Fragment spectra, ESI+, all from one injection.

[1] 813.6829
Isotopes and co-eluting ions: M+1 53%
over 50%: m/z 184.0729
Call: Lipid: SM 42:2;O2 (C47H93N2O6P, [M+H]+). Retention time: 1260 s. Energy setting: 25.
Fragment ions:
- 184.0729 C5H15NO4P+

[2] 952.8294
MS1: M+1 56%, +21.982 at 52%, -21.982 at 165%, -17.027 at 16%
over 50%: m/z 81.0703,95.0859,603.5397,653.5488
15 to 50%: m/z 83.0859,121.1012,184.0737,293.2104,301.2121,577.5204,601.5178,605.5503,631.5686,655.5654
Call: Formula only (level 4): ion C61H110NO6+; adduct uncertain. Retention time: 1261 s. Energy setting: 25.
Fragment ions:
- 655.5654 C43H75O4+
- 653.5488 C43H73O4+
- 631.5686 C41H75O4+
- 605.5503 C39H73O4+
- 603.5397 C42H69NO+•
- 601.5178 C39H69O4+
- 577.5204 C37H69O4+
- 293.2104 C18H29O3+
- 184.0737 C9H12O4+•
- 121.1012 C9H13+
- 95.0859 C7H11+
- 83.0859 C6H11+
- 81.0703 C6H9+

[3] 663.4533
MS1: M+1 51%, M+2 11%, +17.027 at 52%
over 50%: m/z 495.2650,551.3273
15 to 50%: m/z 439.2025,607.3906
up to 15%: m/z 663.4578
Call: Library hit: Tris(2,4-di-tert-butylphenyl)phosphate; C42H63O4P; [M+H]+; CC(C)(C)c1ccc(OP(=O)(Oc2ccc(C(C)(C)C)cc2C(C)(C)C)Oc2ccc(C(C)(C)C)cc2C(C)(C)C)c(C(C)(C)C)c1. Compound class: Organic phosphoric acids and derivatives. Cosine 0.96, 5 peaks. Retention time: 1261 s. Energy setting: 25.
Fragment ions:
- 663.4578 precursor
- 607.3906 C38H56O4P+ (loss of C4H8)
- 551.3273 C34H48O4P+
- 495.2650 C30H40O4P+
- 439.2025 C26H32O4P+

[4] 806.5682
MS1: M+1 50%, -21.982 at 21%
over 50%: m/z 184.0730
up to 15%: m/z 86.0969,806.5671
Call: [M+H]+ of PC 38:6, C46H80NO8P. Retention time: 1261 s. Energy setting: 25.
Fragment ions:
- 806.5671 precursor
- 184.0730 C5H15NO4P+
- 86.0969 C5H12N+

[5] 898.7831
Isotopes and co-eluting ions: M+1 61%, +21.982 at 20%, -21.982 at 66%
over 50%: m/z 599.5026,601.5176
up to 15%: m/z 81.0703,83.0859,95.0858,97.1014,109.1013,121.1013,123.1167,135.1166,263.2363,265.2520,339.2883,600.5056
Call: triacylglycerol; TG 54:5; C57H100O6; [M+NH4]+. Retention time: 1258 s. Energy setting: 25.
Fragment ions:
- 601.5176 C39H69O4+
- 599.5026 C39H67O4+
- 265.2520 C18H33O+
- 263.2363 C18H31O+
- 135.1166 C10H15+
- 123.1167 C9H15+
- 121.1013 C9H13+
- 109.1013 C8H13+
- 97.1014 C7H13+
- 95.0858 C7H11+
- 83.0859 C6H11+
- 81.0703 C6H9+

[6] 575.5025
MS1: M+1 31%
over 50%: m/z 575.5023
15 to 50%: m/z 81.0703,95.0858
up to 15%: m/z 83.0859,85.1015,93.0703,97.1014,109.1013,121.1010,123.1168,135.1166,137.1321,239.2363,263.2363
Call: Composition C37H67O4+; not identified further. Class: Glycerolipids. Retention time: 1257 s. Energy setting: 25.
Fragment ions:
- 575.5023 precursor
- 263.2363 C18H31O+
- 239.2363 C16H31O+
- 137.1321 C10H17+
- 135.1166 C10H15+
- 123.1168 C9H15+
- 121.1010 C9H13+
- 109.1013 C8H13+
- 97.1014 C7H13+
- 95.0858 C7H11+
- 93.0703 C7H9+
- 85.1015 C6H13+
- 83.0859 C6H11+
- 81.0703 C6H9+

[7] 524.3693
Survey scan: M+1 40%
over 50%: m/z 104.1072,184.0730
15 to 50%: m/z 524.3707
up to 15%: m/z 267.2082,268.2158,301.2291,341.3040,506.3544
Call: Fragments are those of a lysophosphatidylcholine. Mass fits LPC 18:0, C26H54NO7P, as [M+H]+. The spectrum gives chain length, not branching or attachment site. Retention time: 1260 s. Energy setting: 25.
Fragment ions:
- 524.3707 precursor
- 341.3040 C21H41O3+
- 267.2082 C13H32O3P+
- 184.0730 C5H15NO4P+
- 104.1072 C5H14NO+

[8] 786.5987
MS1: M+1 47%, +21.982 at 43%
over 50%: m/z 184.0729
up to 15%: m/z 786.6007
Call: Composition C44H85NO8P+; not identified further. Class: Glycerophospholipids. Retention time: 1266 s. Energy setting: 25.
Fragment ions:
- 786.6007 precursor
- 184.0729 C5H15NO4P+

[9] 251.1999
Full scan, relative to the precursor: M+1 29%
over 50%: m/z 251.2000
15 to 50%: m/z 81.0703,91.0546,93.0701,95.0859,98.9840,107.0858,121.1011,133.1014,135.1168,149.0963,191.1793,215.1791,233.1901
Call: Composition C16H27O2+; not identified further. Retention time: 1255 s. Energy setting: 25.
Fragment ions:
- 251.2000 precursor
- 233.1901 C16H25O+ (loss of H2O)
- 215.1791 C16H23+ (loss of 2 H2O)
- 191.1793 C14H23+ (loss of C2H4O2)
- 149.0963 C10H13O+
- 135.1168 C10H15+
- 133.1014 C10H13+
- 121.1011 C9H13+
- 107.0858 C8H11+
- 95.0859 C7H11+
- 93.0701 C7H9+
- 91.0546 C7H7+
- 81.0703 C6H9+

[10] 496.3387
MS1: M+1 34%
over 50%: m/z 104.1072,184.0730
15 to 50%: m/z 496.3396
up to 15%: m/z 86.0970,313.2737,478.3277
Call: Level 3: LPC 16:0 | C24H50NO7P | [M+H]+. Branching and the place of the chain on the backbone are not determined. Retention time: 1255 s. Energy setting: 25.
Fragment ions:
- 496.3396 precursor
- 313.2737 C19H37O3+
- 184.0730 C5H15NO4P+
- 104.1072 C5H14NO+
- 86.0970 C5H12N+

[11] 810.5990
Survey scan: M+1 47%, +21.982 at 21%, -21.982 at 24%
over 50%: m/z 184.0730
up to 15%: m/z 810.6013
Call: Ion C46H85NO8P+, likely [M+H]+ of C46H84NO8P; structure open. Class: Glycerophospholipids. Retention time: 1263 s. Energy setting: 25.
Fragment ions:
- 810.6013 precursor
- 184.0730 C5H15NO4P+

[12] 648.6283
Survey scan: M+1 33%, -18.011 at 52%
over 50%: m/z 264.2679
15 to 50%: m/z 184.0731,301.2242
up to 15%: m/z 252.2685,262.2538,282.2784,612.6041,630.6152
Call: ceramide; Cer 18:1;O2/24:1; C42H81NO3; [M+H]+. Retention time: 1265 s. Energy setting: 25.
Fragment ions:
- 282.2784 C18H36NO+
- 264.2679 C18H34N+
- 262.2538 C18H32N+
- 252.2685 C17H34N+

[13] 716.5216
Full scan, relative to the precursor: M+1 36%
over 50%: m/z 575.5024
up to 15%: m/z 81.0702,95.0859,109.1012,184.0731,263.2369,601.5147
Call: Composition C39H75NO8P+; not identified further. Class: Glycerophospholipids. Retention time: 1260 s. Energy setting: 25.
Fragment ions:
- 575.5024 C37H67O4+
- 263.2369 C18H31O+
- 184.0731 C5H15NO4P+
- 109.1012 C8H13+
- 95.0859 C7H11+
- 81.0702 C6H9+

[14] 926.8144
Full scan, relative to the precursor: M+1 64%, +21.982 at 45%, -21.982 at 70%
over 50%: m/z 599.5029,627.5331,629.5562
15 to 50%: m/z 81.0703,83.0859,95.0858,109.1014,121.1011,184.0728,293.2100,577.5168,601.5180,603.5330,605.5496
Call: Lipid: TG 56:5 (C59H104O6, [M+NH4]+). Only the total of carbons and double bonds is known. Retention time: 1257 s. Energy setting: 25.
Fragment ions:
- 627.5331 C41H71O4+
- 605.5496 C39H73O4+
- 603.5330 C39H71O4+
- 601.5180 C39H69O4+
- 599.5029 C39H67O4+
- 121.1011 C9H13+
- 109.1014 C8H13+
- 95.0858 C7H11+
- 83.0859 C6H11+
- 81.0703 C6H9+

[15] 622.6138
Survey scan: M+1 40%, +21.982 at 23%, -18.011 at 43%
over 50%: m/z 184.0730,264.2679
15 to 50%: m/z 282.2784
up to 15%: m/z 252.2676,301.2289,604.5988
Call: ceramide; Cer 18:1;O2/22:0; C40H79NO3; [M+H]+. Double-bond positions are not determined. Retention time: 1259 s. Energy setting: 25.
Fragment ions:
- 282.2784 C18H36NO+
- 264.2679 C18H34N+

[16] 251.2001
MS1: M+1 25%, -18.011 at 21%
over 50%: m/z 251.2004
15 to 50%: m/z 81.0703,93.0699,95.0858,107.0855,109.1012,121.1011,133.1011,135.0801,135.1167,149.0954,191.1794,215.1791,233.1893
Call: Composition C16H27O2+; not identified further. Retention time: 1264 s. Energy setting: 25.
Fragment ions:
- 251.2004 precursor
- 215.1791 C16H23+ (loss of 2 H2O)
- 191.1794 C14H23+ (loss of C2H4O2)
- 149.0954 C10H13O+
- 135.1167 C10H15+
- 135.0801 C9H11O+
- 133.1011 C10H13+
- 121.1011 C9H13+
- 109.1012 C8H13+
- 107.0855 C8H11+
- 95.0858 C7H11+
- 93.0699 C7H9+
- 81.0703 C6H9+

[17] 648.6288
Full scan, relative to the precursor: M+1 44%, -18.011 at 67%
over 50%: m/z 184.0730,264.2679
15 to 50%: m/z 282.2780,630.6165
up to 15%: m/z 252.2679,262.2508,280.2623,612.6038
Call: Head-group and chain ions give ceramide: Cer 18:1;O2/24:1, C42H81NO3, [M+H]+. Retention time: 1256 s. Energy setting: 25.
Fragment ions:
- 264.2679 C18H34N+
- 252.2679 C17H34N+

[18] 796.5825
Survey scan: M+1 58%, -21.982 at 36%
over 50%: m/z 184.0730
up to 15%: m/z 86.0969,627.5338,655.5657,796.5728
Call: Composition C45H83NO8P+; not identified further. Class: Glycerophospholipids. Retention time: 1258 s. Energy setting: 25.
Fragment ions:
- 655.5657 C43H75O4+
- 627.5338 C41H71O4+
- 184.0730 C5H15NO4P+
- 86.0969 C5H12N+

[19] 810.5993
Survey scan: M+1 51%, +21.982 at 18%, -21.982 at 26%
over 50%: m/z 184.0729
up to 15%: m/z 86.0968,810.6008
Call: Ion C46H85NO8P+, likely [M+H]+ of C46H84NO8P; structure open. Class: Glycerophospholipids. Retention time: 1257 s. Energy setting: 25.
Fragment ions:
- 810.6008 precursor
- 184.0729 C5H15NO4P+
- 86.0968 C5H12N+

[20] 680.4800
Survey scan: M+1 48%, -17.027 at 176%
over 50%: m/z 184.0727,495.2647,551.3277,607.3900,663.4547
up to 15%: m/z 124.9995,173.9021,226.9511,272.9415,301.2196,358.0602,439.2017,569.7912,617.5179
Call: Composition C42H67NO4P+; not identified further. Class: Organic phosphoric acids and derivatives. Retention time: 1259 s. Energy setting: 25.
Fragment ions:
- 663.4547 C42H64O4P+ (loss of NH3)
- 607.3900 C38H56O4P+ (loss of C4H11N)
- 551.3277 C34H48O4P+
- 495.2647 C30H40O4P+
- 184.0727 C5H15NO4P+
- 124.9995 C2H6O4P+

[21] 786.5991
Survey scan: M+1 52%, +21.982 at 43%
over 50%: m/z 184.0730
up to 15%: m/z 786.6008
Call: Composition C44H85NO8P+; not identified further. Class: Glycerophospholipids. Retention time: 1259 s. Energy setting: 25.
Fragment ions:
- 786.6008 precursor
- 184.0730 C5H15NO4P+

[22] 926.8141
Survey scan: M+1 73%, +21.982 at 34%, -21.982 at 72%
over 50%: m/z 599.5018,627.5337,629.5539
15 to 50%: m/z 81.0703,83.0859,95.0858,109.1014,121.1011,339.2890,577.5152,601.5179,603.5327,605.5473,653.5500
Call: triacylglycerol; TG 56:5; C59H104O6; [M+NH4]+. Retention time: 1263 s. Energy setting: 25.
Fragment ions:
- 653.5500 C43H73O4+
- 629.5539 C41H73O4+
- 627.5337 C41H71O4+
- 601.5179 C39H69O4+
- 599.5018 C39H67O4+
- 339.2890 C21H39O3+
- 121.1011 C9H13+
- 109.1014 C8H13+
- 95.0858 C7H11+
- 83.0859 C6H11+
- 81.0703 C6H9+

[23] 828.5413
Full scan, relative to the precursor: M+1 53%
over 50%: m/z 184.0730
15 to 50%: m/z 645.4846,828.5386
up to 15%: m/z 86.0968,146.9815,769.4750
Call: Unknown. Retention time: 1259 s. Energy setting: 25.

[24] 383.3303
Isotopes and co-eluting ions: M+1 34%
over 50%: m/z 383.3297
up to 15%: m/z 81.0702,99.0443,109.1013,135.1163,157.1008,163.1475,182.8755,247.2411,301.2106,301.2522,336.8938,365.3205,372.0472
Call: Composition C27H43O+; not identified further. Retention time: 1256 s. Energy setting: 25.
Fragment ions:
- 383.3297 precursor
- 365.3205 C27H41+ (loss of H2O)
- 301.2522 C21H33O+ (loss of C6H10)
- 163.1475 C12H19+
- 157.1008 C12H13+
- 135.1163 C10H15+
- 109.1013 C8H13+
- 81.0702 C6H9+
Chance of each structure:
- Cholest-4,6-Dien-3-One, CC(C)CCCC(C)C1CCC2C3C=CC4=CC(=O)CCC4(C)C3CCC12C as [M+H]+: 0.10
- 7-Oxocholesterol, CC(C)CCCC(C)C1CCC2C3C(=O)C=C4CC(O)CCC4(C)C3CCC12C as [M+H-H2O]+: 0.08
- alfacalcidol, C=C1C(=CC=C2CCCC3(C)C2CCC3C(C)CCCC(C)C)CC(O)CC1O as [M+H-H2O]+: 0.06
- none of these: 0.76

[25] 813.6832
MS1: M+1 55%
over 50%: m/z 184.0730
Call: [M+H]+ of SM 42:2;O2, C47H93N2O6P (rule-based lipid annotation). Retention time: 1266 s. Energy setting: 25.
Fragment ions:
- 184.0730 C5H15NO4P+

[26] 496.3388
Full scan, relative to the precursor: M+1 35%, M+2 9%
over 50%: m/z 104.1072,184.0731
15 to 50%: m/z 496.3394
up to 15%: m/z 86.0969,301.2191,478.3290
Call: LPC 16:0, C24H50NO7P, [M+H]+; lysophosphatidylcholine by its class-specific fragments. Retention time: 1262 s. Energy setting: 25.
Fragment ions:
- 496.3394 precursor
- 478.3290 C24H49NO6P+ (loss of H2O)
- 184.0731 C5H15NO4P+
- 104.1072 C5H14NO+
- 86.0969 C5H12N+

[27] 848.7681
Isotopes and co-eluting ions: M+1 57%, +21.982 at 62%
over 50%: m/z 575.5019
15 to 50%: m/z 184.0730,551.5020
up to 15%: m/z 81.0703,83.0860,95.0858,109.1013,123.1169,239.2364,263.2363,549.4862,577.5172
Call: triacylglycerol; TG 50:2; C53H98O6; [M+NH4]+. Retention time: 1257 s. Energy setting: 25.
Fragment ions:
- 575.5019 C37H67O4+
- 551.5020 C35H67O4+
- 549.4862 C35H65O4+
- 263.2363 C18H31O+
- 239.2364 C16H31O+
- 123.1169 C9H15+
- 109.1013 C8H13+
- 95.0858 C7H11+
- 83.0860 C6H11+
- 81.0703 C6H9+

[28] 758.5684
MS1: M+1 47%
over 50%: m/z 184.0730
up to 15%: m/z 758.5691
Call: [M+H]+ of PC 34:2, C42H80NO8P. Retention time: 1261 s. Energy setting: 25.
Fragment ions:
- 758.5691 precursor
- 184.0730 C5H15NO4P+

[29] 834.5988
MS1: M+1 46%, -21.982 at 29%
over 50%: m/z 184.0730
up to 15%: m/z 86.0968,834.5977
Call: Ion C48H85NO8P+, likely [M+H]+ of C48H84NO8P; structure open. Class: Glycerophospholipids. Retention time: 1265 s. Energy setting: 25.
Fragment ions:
- 834.5977 precursor
- 184.0730 C5H15NO4P+
- 86.0968 C5H12N+

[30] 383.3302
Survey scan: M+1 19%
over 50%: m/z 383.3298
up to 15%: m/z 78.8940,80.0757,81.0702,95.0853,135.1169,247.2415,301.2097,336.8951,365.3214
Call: Composition C27H43O+; not identified further. Class: Steroids and steroid derivatives. Retention time: 1264 s. Energy setting: 25.
Fragment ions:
- 383.3298 precursor
- 365.3214 C27H41+ (loss of H2O)
- 247.2415 C18H31+
- 135.1169 C10H15+
- 95.0853 C7H11+
- 81.0702 C6H9+
Chance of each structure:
- 3,5-cholestadien-7-one, CC(C)CCCC(C)C1CCC2C3C(=O)C=C4C=CCCC4(C)C3CCC12C as [M+H]+: 0.22
- 7-Oxocholesterol, CC(C)CCCC(C)C1CCC2C3C(=O)C=C4CC(O)CCC4(C)C3CCC12C as [M+H-H2O]+: 0.12
- CC(C)CCCC(C)C1CCC2C3C(C=O)=C4C=CCCC4(C)C3CCC12C as [M+H]+: 0.09
- none of these: 0.57

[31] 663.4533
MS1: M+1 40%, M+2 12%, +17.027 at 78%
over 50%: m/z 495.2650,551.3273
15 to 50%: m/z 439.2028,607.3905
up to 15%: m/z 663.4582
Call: Putatively Tris(2,4-di-tert-butylphenyl)phosphate (C42H63O4P, [M+H]+): CC(C)(C)c1ccc(OP(=O)(Oc2ccc(C(C)(C)C)cc2C(C)(C)C)Oc2ccc(C(C)(C)C)cc2C(C)(C)C)c(C(C)(C)C)c1. (Organic phosphoric acids and derivatives). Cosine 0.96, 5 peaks. Retention time: 1254 s. Energy setting: 25.
Fragment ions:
- 663.4582 precursor
- 607.3905 C38H56O4P+ (loss of C4H8)
- 551.3273 C34H48O4P+
- 495.2650 C30H40O4P+
- 439.2028 C26H32O4P+

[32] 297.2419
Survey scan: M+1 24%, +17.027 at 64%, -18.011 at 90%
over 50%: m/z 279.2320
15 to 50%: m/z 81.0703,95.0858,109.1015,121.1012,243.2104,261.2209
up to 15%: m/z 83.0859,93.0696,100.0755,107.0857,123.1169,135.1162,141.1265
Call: Composition C18H33O3+; not identified further. Retention time: 1266 s. Energy setting: 25.
Fragment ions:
- 279.2320 C18H31O2+ (loss of H2O)
- 261.2209 C18H29O+ (loss of 2 H2O)
- 243.2104 C18H27+ (loss of 3 H2O)
- 135.1162 C10H15+
- 123.1169 C9H15+
- 121.1012 C9H13+
- 109.1015 C8H13+
- 107.0857 C8H11+
- 95.0858 C7H11+
- 93.0696 C7H9+
- 83.0859 C6H11+
- 81.0703 C6H9+

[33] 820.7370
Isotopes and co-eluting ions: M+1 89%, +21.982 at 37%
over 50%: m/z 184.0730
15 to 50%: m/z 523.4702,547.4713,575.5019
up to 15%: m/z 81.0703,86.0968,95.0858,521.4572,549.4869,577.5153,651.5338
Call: [M+NH4]+ of TG 48:2, C51H94O6 (rule-based lipid annotation). Only the total of carbons and double bonds is known. Retention time: 1258 s. Energy setting: 25.
Fragment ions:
- 575.5019 C37H67O4+
- 549.4869 C35H65O4+
- 547.4713 C35H63O4+
- 521.4572 C33H61O4+
- 95.0858 C7H11+
- 81.0703 C6H9+

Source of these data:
Organism: Mus musculus
Mass spectrometer: Thermo Q Exactive Plus Orbitrap
Sample metadata: genotype: wild type; material: liver; treatment: 24 h fasting, no NAC; method: positive mode, reversed phase C18; chromatography: Reversed phase; ACQUITY UPLC CSH C18 (100 x 2.1mm,1.7um)
Project: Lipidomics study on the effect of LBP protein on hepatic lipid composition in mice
